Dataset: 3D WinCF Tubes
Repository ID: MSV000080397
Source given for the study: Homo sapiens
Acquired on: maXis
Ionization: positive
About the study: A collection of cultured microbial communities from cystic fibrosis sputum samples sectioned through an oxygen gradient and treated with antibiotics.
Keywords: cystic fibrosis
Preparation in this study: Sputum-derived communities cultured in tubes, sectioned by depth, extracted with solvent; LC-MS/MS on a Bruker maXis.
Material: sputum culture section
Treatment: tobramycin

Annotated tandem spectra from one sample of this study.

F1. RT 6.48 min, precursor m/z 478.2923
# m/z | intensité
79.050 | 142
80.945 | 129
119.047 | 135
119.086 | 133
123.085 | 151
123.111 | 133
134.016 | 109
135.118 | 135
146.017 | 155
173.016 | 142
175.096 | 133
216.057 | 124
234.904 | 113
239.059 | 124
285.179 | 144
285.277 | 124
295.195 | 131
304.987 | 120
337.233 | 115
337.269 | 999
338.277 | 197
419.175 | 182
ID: Assigned ions: 285.179 C12H30O5P+, 175.096 C8H15O4+, 119.086 C9H11+. LPE 18:2, C23H44NO7P, [M+H]+; lysophosphatidylethanolamine by its class-specific fragments.

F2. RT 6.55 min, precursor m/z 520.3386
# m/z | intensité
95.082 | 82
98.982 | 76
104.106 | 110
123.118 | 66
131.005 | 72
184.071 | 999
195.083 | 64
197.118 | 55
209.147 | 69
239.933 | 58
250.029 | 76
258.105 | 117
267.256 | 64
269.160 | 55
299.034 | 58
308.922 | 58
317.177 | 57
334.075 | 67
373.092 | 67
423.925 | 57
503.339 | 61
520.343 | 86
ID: Fragments: 197.118 C11H17O3+, 104.106 C5H14NO+, 98.982 H4O4P+. Lipid: LPC 18:2 (C26H50NO7P, [M+H]+). Double-bond position and branching are not determined.

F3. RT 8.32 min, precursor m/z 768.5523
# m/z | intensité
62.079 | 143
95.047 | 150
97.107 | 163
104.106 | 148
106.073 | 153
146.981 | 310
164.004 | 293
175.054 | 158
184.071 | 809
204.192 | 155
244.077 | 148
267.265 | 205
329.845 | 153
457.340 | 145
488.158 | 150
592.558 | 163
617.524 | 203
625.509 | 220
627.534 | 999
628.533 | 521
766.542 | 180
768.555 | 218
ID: Main product ions: 627.534 C41H71O4+, 267.265 C18H35O+. Composition C43H79NO8P+; not identified further. Estimated probability 0.90.
